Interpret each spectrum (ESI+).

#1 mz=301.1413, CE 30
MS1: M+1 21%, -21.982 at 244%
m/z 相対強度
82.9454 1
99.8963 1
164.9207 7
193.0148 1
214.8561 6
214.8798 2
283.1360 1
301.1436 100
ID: No annotation. It comes off at 777 s.

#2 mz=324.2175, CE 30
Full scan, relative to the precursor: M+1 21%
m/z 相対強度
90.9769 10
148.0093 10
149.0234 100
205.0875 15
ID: The ion is C18H30NO4+. Likely class: Benzene and substituted derivatives. Confidence 0.92. It comes off at 777 s.
Peaks: m/z 149.0234 C8H5O3+
Ranked candidates for C18H26O4 [M+NH4]+: Dipentyl phthalate, CCCCCOC(=O)c1ccccc1C(=O)OCCCCC, p=0.10; none of these, p=0.90

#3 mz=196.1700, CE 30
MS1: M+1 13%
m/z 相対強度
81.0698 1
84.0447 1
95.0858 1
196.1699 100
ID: The ion is C12H22NO+. Confidence 1.00. It comes off at 778 s.
Peaks: m/z 196.1699 C12H22NO+ (precursor); m/z 95.0858 C7H11+; m/z 84.0447 C4H6NO+; m/z 81.0698 C6H9+

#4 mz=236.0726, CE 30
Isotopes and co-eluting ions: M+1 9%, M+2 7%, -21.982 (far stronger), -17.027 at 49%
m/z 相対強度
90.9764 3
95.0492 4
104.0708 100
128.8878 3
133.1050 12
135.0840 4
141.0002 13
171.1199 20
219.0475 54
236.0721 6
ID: Unknown. It comes off at 778 s.

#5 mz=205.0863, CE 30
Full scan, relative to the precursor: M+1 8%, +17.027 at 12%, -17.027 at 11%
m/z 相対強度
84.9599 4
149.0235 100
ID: The ion is C12H13O3+. Confidence 0.92. It comes off at 778 s.
Peaks: m/z 149.0235 C8H5O3+
Ranked candidates for C12H14O4 [M+H-H2O]+: Diethyl phthalate, CCOC(=O)c1ccccc1C(=O)OCC, p=0.27; none of these, p=0.73

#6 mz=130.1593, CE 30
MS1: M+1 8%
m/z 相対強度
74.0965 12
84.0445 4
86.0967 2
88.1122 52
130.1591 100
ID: The ion is C8H20N+. Confidence 1.00. It comes off at 779 s.
Peaks: m/z 130.1591 C8H20N+ (precursor); m/z 88.1122 C5H14N+; m/z 74.0965 C4H12N+

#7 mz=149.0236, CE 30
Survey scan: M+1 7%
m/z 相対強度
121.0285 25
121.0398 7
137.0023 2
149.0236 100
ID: The ion is C8H5O3+. Confidence 0.98. It comes off at 780 s.
Peaks: m/z 149.0236 C8H5O3+ (precursor); m/z 121.0285 C7H5O2+

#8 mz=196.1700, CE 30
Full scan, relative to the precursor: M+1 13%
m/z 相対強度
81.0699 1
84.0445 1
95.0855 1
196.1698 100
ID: The ion is C12H22NO+. Confidence 1.00. It comes off at 780 s.
Peaks: m/z 196.1698 C12H22NO+ (precursor); m/z 95.0855 C7H11+; m/z 84.0445 C4H6NO+; m/z 81.0699 C6H9+

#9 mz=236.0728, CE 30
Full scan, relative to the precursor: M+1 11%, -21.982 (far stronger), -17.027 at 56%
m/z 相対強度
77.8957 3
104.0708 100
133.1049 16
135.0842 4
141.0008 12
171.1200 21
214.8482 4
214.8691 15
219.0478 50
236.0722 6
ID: Not annotated. It comes off at 780 s.

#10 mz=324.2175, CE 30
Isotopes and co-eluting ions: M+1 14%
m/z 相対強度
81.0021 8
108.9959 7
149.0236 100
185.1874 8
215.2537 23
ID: The ion is C18H30NO4+. Confidence 0.92. It comes off at 780 s.
Peaks: m/z 149.0236 C8H5O3+
Ranked candidates for C18H26O4 [M+NH4]+: Dipentyl phthalate, CCCCCOC(=O)c1ccccc1C(=O)OCCCCC, p=0.10; none of these, p=0.90

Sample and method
Organism: Arabidopsis thaliana
Instrument: Thermo Q Exactive HF hybrid Orbitrap
Method: lipidomics, CSH C18, positive mode
Material: plant tissue
Dataset: Arabidopsis Nit1 knockout metabolomics
